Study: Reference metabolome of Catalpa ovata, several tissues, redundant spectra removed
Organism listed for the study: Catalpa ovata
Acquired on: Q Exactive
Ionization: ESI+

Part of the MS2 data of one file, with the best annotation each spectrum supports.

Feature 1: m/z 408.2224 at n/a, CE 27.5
55.0550 7 C4H7+
67.0550 17 C5H7+
69.0340 6 C4H5O+
69.0706 13 C5H9+
79.0548 11 C6H7+
81.0705 51 C6H9+
83.0860 8 C6H11+
85.0289 16 C4H5O2+
91.0547 15 C7H7+
93.0703 14 C7H9+
95.0859 21 C7H11+
97.0286 7 C5H5O2+
105.0702 28 C8H9+
107.0858 20 C8H11+
119.0856 28 C9H11+
121.1013 27 C9H13+
123.1169 26 C9H15+
131.0856 8 C10H11+
133.1010 10 C10H13+
145.1011 11 C11H13+
146.1048 6
147.1167 73 C11H15+
157.1009 7 C12H13+
159.1169 7 C12H15+
165.1275 45 C11H17O+
173.1322 7 C13H17+
183.1380 16 C11H19O2+
187.1480 8 C14H19+
188.1513 6
193.1217 7 C12H17O2+
201.1633 9 C15H21+
202.1672 9
205.1586 11 C14H21O+
206.1623 8
211.1317 8
229.1432 100 C12H21O4+ loss of C6H13NO5
ID: Ion C18H34NO9+, likely [M+NH4]+ of C18H30O9; structure open. Estimated probability 0.97.

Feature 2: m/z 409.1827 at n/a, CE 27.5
81.0704 1 C6H9+
85.0288 1 C4H5O2+
95.0861 1 C7H11+
107.0854 1 C8H11+
203.0526 1 C6H12NaO6+
247.1301 3 C13H20NaO3+ loss of C6H10O5
409.1829 100 precursor
ID: Ion C19H30NaO8+, likely [M+Na]+ of C19H30O8; structure open. Estimated probability 0.95.

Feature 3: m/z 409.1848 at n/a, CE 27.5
81.0704 3
91.0546 4
105.0701 5 C8H9+
119.0855 6 C9H11+
131.0855 9 C10H11+
145.1010 9 C11H13+
155.0853 4
159.0803 5 C11H11O+
168.0929 3
173.1322 5 C13H17+
183.1161 3
201.1271 3
229.1219 100 C15H17O2+ loss of C6H12O6
230.1254 5
231.1374 4 C15H19O2+ loss of C6H10O6
247.1331 17 C15H19O3+ loss of C6H10O5
409.1846 7 precursor
ID: Ion C21H29O8+, likely [M+H]+ of C21H28O8; structure open. Estimated probability 0.77.
Candidates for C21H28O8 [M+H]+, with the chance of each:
  Sarcaglaboside B, C=C1C=CC(OC2OC(CO)C(O)C(O)C2O)C2(C)CC3OC(=O)C(C)=C3CC12 (0.14)
  Chlorajaposide, (rel)-, C=C1C2CC2C2(C)CC3(OC4OC(CO)C(O)C(O)C4O)OC(=O)C(C)=C3CC12 (0.05)
  C=C1C(=O)OC2CC3C(=C)C(OC4OC(CO)C(O)C(O)C4O)CC3C(=C)CC12 (0.03)
  not listed (0.78)

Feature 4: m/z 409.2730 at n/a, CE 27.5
55.0550 22 C4H7+
67.0549 25 C5H7+
69.0706 15 C5H9+
79.0548 22 C6H7+
81.0705 44 C6H9+
91.0547 41 C7H7+
93.0703 53 C7H9+
95.0496 50 C6H7O+
95.0859 53 C7H11+
105.0701 100 C8H9+
107.0858 43 C8H11+
109.0649 14 C7H9O+
109.1014 27 C8H13+
117.0700 15 C9H9+
119.0857 75 C9H11+
121.0649 18 C8H9O+
121.1013 27 C9H13+
123.0805 18 C8H11O+
131.0854 29 C10H11+
133.1011 30 C10H13+
135.0803 14 C9H11O+
143.0854 22 C11H11+
145.1010 48 C11H13+
147.0805 14 C10H11O+
147.1167 36 C11H15+
151.0753 27 C9H11O2+
157.1012 28 C12H13+
159.1168 28 C12H15+
165.0909 34 C10H13O2+
169.1009 15 C13H13+
171.1162 15 C13H15+
173.1321 14 C13H17+
175.1117 21 C12H15O+
201.1634 13 C15H21+
221.1531 60 C14H21O2+ loss of C13H16O
409.2729 44 precursor
ID: The ion is C27H37O3+. Estimated probability 0.99.

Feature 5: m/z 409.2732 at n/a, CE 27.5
55.0551 22 C4H7+
67.0549 28 C5H7+
69.0706 21 C5H9+
79.0548 32 C6H7+
81.0705 53 C6H9+
91.0547 45 C7H7+
93.0704 66 C7H9+
95.0496 37 C6H7O+
95.0860 63 C7H11+
105.0702 100 C8H9+
107.0858 56 C8H11+
109.1014 34 C8H13+
119.0857 80 C9H11+
121.0650 17 C8H9O+
121.1013 41 C9H13+
123.0806 19 C8H11O+
131.0854 29 C10H11+
133.1011 32 C10H13+
135.1168 19 C10H15+
143.0855 20 C11H11+
145.1010 48 C11H13+
147.0802 17 C10H11O+
147.1167 45 C11H15+
149.1326 21 C11H17+
151.0752 17 C9H11O2+
157.1011 30 C12H13+
159.1168 27 C12H15+
163.1481 16 C12H19+
165.0910 26 C10H13O2+
173.1320 18 C13H17+
175.1119 23 C12H15O+
175.1481 16 C13H19+
177.1635 15 C13H21+
203.1792 17 C15H23+
221.1533 45 C14H21O2+ loss of C13H16O
409.2724 30 precursor
ID: The ion is C27H37O3+. Estimated probability 0.99.

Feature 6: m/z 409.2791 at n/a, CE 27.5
55.0549 40 C4H7+
67.0550 73 C5H7+
69.0341 22 C4H5O+
69.0706 59 C5H9+
79.0548 28 C6H7+
81.0704 92 C6H9+
83.0859 24 C6H11+
85.0288 27 C4H5O2+
91.0547 36 C7H7+
93.0705 48 C7H9+
95.0860 100 C7H11+
97.1015 30 C7H13+
98.9845 38
105.0701 63 C8H9+
107.0859 59 C8H11+
109.1013 72 C8H13+
111.1166 21 C8H15+
119.0856 77 C9H11+
121.1013 28 C9H13+
123.1174 20 C9H15+
131.0853 33 C10H11+
133.1012 47 C10H13+
135.1165 31 C10H15+
143.0855 28 C11H11+
145.1009 53 C11H13+
147.1165 25 C11H15+
155.0099 32
157.1009 29 C12H13+
159.1166 36 C12H15+
161.1324 27 C12H17+
163.1116 22 C11H15O+
173.1324 31 C13H17+
175.1478 26 C13H19+
187.1480 52 C14H19+
201.1636 25 C15H21+
229.2160 28 C14H29O2+ loss of C6H12O6
ID: Ion C20H41O8+, likely [M+H]+ of C20H40O8; structure open. Estimated probability 0.76.

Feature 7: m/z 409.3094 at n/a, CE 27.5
67.0549 22 C5H7+
69.0706 15 C5H9+
79.0548 16 C6H7+
81.0704 30 C6H9+
91.0546 26 C7H7+
93.0703 40 C7H9+
95.0859 49 C7H11+
99.0808 19 C6H11O+
105.0701 42 C8H9+
107.0857 50 C8H11+
109.1013 35 C8H13+
119.0855 76 C9H11+
121.1012 34 C9H13+
131.0855 41 C10H11+
133.1011 32 C10H13+
135.0804 13 C9H11O+
135.1167 19 C10H15+
143.0853 20 C11H11+
145.1009 51 C11H13+
147.1165 31 C11H15+
149.1321 15 C11H17+
157.1009 25 C12H13+
159.1165 33 C12H15+
161.1323 27 C12H17+
171.1165 26 C13H15+
173.1322 33 C13H17+
175.1479 25 C13H19+
185.1321 29 C14H17+
187.1477 57 C14H19+
189.1635 14 C14H21+
199.1478 24 C15H19+
201.1634 29 C15H21+
215.1429 22 C15H19O+ loss of C13H22O
229.1581 14 C16H21O+ loss of C12H20O
391.2995 23 C28H39O+ loss of H2O
409.3097 100 precursor
ID: The ion is C28H41O2+. Estimated probability 0.99.

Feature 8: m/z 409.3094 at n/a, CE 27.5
55.0550 32 C4H7+
67.0550 21 C5H7+
69.0706 28 C5H9+
79.0548 16 C6H7+
81.0704 40 C6H9+
83.0861 74 C6H11+
91.0546 19 C7H7+
93.0703 39 C7H9+
95.0859 58 C7H11+
105.0701 46 C8H9+
107.0858 82 C8H11+
109.1014 40 C8H13+
119.0856 100 C9H11+
121.1013 60 C9H13+
123.1169 15 C9H15+
131.0854 36 C10H11+
133.1011 45 C10H13+
135.1168 31 C10H15+
145.1011 44 C11H13+
147.1167 29 C11H15+
149.1323 15 C11H17+
157.1010 17 C12H13+
159.1167 40 C12H15+
161.1323 20 C12H17+
163.1480 22 C12H19+
171.1168 15 C13H15+
173.1324 24 C13H17+
175.1480 46 C13H19+
177.1636 28
185.1324 16 C14H17+
187.1479 43 C14H19+
189.1637 25 C14H21+
199.1479 16 C15H19+
201.1636 30 C15H21+
363.3045 15 C27H39+ loss of CH2O2
409.3063 66 precursor
ID: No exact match. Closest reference: enoxolone, CC1(C(=O)O)CCC2(C)CCC3(C)C(=CC(=O)C4C5(C)CCC(O)C(C)(C)C5CCC43C)C2C1 ([M+H-H2O]+ 453.3363), shifted by -44.0262 (-C2H4O). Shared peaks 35, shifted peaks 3. That gives C28H41O2+. The scaffold is a hypothesis.
